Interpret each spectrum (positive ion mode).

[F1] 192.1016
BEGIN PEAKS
[106.0642, 3] <C7H8N+ (C4H6O2 lost)>
[107.0729, 3] <C7H9N+•>
[108.0809, 9] <C7H10N+ (C4H4O2 lost)>
[132.0798, 2] <C9H10N+ (C2H4O2 lost)>
[134.0604, 15] <C8H8NO+ (C3H6O lost)>
[149.0829, 10] <C9H11NO+•>
[150.0910, 31] <C9H12NO+ (C2H2O lost)>
[151.0950, 5]
[163.0511, 4]
[164.0721, 3]
[173.0703, 23]
[174.0880, 4]
[181.0731, 7]
[192.1015, 100] <precursor>
END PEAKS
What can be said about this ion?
Composition C11H14NO2+; not identified further. It comes off at 143 s.

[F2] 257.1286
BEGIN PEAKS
[184.1113, 34] <C13H14N+ (C2H3NO2 lost)>
[186.1155, 39] <C12H14N2+•>
[199.0883, 31]
[200.0941, 34] <C12H12N2O+•>
[201.1390, 51] <C13H17N2+ (C2O2 lost)>
[212.1073, 55] <C14H14NO+ (CH3NO lost)>
[213.0662, 31] <C12H9N2O2+ (C3H8 lost)>
[213.1008, 40]
[214.1108, 37] <C13H14N2O+•>
[227.0788, 40]
[228.0916, 35]
[229.1322, 100] <C14H17N2O+ (CO lost)>
[241.0944, 46]
[242.1062, 31]
END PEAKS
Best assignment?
Composition C15H17N2O2+; not identified further. It comes off at 254 s.

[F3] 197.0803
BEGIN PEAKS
[103.0526, 6]
[105.0700, 34] <C8H9+ (C2H4O4 lost)>
[106.0754, 7]
[107.0864, 12] <C8H11+ (C2H2O4 lost)>
[109.0647, 10] <C7H9O+ (C3H4O3 lost)>
[109.1019, 8] <C8H13+ (C2O4 lost)>
[111.0791, 4]
[121.1008, 100]
[123.0802, 12] <C8H11O+ (C2H2O3 lost)>
[133.0693, 4]
[135.1141, 5]
[137.0587, 4]
[138.0659, 4]
[140.0463, 4]
END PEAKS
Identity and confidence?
Composition C10H13O4+; not identified further. It comes off at 150 s.

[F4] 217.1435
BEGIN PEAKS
[97.0649, 3]
[105.0710, 21]
[106.0754, 3]
[107.0851, 9] <C8H11+ (C3H10O4 lost)>
[117.0716, 4]
[119.0877, 6]
[121.1015, 100]
[122.1052, 13]
[123.0789, 3]
[133.0766, 3]
[135.1185, 7]
[145.1015, 3]
[163.1112, 4]
[181.1208, 4]
END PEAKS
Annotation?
Composition C11H21O4+; not identified further. This ion alone may not settle the call. It comes off at 153 s.

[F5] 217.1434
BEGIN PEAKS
[97.0652, 4]
[105.0701, 23] <C8H9+ (C3H12O4 lost)>
[107.0860, 7] <C8H11+ (C3H10O4 lost)>
[119.0856, 12] <C9H11+ (C2H10O4 lost)>
[120.0929, 3]
[121.1007, 100]
[122.1043, 19]
[123.0814, 6]
[133.0769, 6]
[133.1037, 3]
[135.1150, 11]
[173.0701, 16]
[181.1186, 6]
[201.0670, 7]
END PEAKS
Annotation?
Composition C11H21O4+; not identified further. This ion alone may not settle the call. It comes off at 152 s.

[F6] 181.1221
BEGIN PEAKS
[97.0635, 11]
[103.0539, 19] <C8H7+ (C3H10O2 lost)>
[104.0605, 5]
[105.0690, 58] <C8H9+ (C3H8O2 lost)>
[106.0775, 10]
[107.0858, 17] <C8H11+ (C3H6O2 lost)>
[119.0844, 14] <C9H11+ (C2H6O2 lost)>
[120.0910, 5]
[121.1004, 100]
[122.1061, 8]
[123.0770, 6]
[133.0755, 11]
[133.0951, 5]
[135.1182, 11]
END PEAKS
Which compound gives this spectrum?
Composition C11H17O2+; not identified further. It comes off at 153 s.

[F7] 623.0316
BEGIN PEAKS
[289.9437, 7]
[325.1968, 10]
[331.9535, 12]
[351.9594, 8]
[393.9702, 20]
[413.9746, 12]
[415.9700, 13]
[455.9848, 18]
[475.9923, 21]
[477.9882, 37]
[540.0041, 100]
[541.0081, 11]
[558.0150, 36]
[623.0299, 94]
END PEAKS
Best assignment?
Unknown. It comes off at 194 s.

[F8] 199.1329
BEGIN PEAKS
[97.0640, 7] <C6H9O+ (C5H10O2 lost)>
[103.0543, 8] <C8H7+ (C3H12O3 lost)>
[105.0702, 38] <C8H9+ (C3H10O3 lost)>
[106.0754, 5]
[107.0849, 12] <C8H11+ (C3H8O3 lost)>
[109.0617, 4]
[119.0860, 13] <C9H11+ (C2H8O3 lost)>
[120.0878, 4]
[121.1010, 100]
[122.1036, 12]
[133.0749, 6]
[133.1009, 3]
[135.1171, 10]
[140.0467, 10]
END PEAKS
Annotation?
Composition C11H19O3+; not identified further. It comes off at 152 s.

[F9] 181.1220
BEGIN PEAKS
[97.0639, 4] <C6H9O+ (C5H8O lost)>
[103.0560, 15]
[104.0654, 4]
[105.0705, 97] <C8H9+ (C3H8O2 lost)>
[106.0759, 16]
[107.0852, 10] <C8H11+ (C3H6O2 lost)>
[108.0913, 5]
[119.0859, 21] <C9H11+ (C2H6O2 lost)>
[121.1011, 100]
[122.1035, 11]
[123.0801, 11] <C8H11O+ (C3H6O lost)>
[133.0760, 7]
[135.1143, 5]
[139.1117, 6] <C9H15O+ (C2H2O lost)>
END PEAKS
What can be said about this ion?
Composition C11H17O2+; not identified further. It comes off at 151 s.

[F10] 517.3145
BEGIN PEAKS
[107.0857, 7] <C8H11+>
[119.0853, 7] <C9H11+>
[133.1013, 8]
[145.0991, 7]
[159.1174, 7] <C12H15+>
[173.1320, 19] <C13H17+>
[185.1318, 9] <C14H17+>
[187.1472, 6] <C14H19+>
[189.1259, 8]
[201.1271, 8] <C14H17O+>
[219.1406, 7]
[261.1480, 7] <C16H21O3+>
[499.3060, 15] <C30H43O6+ (H2O lost)>
[517.3146, 100] <precursor>
END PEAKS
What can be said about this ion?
Composition C30H45O7+; not identified further. It comes off at 229 s.

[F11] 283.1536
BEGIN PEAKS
[107.0857, 83] <C8H11+ (C7H12O5 lost)>
[109.0650, 87] <C7H9O+ (C8H14O4 lost)>
[111.0806, 54] <C7H11O+ (C8H12O4 lost)>
[119.0863, 65] <C9H11+ (C6H12O5 lost)>
[133.1019, 52]
[135.0798, 60] <C9H11O+ (C6H12O4 lost)>
[145.1021, 63]
[147.0795, 77] <C10H11O+ (C5H12O4 lost)>
[161.0950, 85] <C11H13O+ (C4H10O4 lost)>
[189.0901, 100] <C12H13O2+ (C3H10O3 lost)>
[189.1276, 75] <C13H17O+ (C2H6O4 lost)>
[205.1196, 74]
[207.1001, 74]
[209.1159, 51]
END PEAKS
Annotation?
Composition C15H23O5+; not identified further. It comes off at 183 s.
Ranked candidates for C15H22O5 [M+H]+: artemisinin, CC1CCC2C(C)C(=O)OC3OC4(C)CCC1C32OO4: 0.25 | CC1CCC2C(C)C(=O)OC23C2OOC(C)(CCC13)O2: 0.10 | something else: 0.65

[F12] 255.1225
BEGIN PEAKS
[105.0696, 15] <C8H9+ (C5H10O5 lost)>
[109.0659, 14]
[133.0999, 15]
[135.0807, 16] <C9H11O+ (C4H8O4 lost)>
[145.1007, 20]
[149.0957, 18] <C10H13O+ (C3H6O4 lost)>
[151.0392, 100] <C8H7O3+ (C5H12O2 lost)>
[161.0968, 16] <C11H13O+ (C2H6O4 lost)>
[165.0898, 14]
[167.1067, 14] <C10H15O2+ (C3H4O3 lost)>
[173.0956, 15] <C12H13O+ (CH6O4 lost)>
[175.1107, 14] <C12H15O+ (CH4O4 lost)>
[191.1053, 26]
[219.0987, 23]
END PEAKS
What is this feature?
Likely formula C13H18O5 ([M+H]+, ion C13H19O5+). It comes off at 175 s.

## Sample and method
Species: Atta texana
Acquired on: maXis
Study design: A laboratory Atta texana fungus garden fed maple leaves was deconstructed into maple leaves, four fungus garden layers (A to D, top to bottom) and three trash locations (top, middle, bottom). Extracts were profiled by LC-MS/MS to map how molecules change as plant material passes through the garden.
This injection: setting: fungus garden layer D; extract: dichloromethane-methanol (2:1); material: fungus garden; method: C18 reversed phase LC, maXis Q-TOF, ESI positive
Title: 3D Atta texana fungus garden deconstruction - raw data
Keywords: Atta texana, Fungus-growing Atta texana
MassIVE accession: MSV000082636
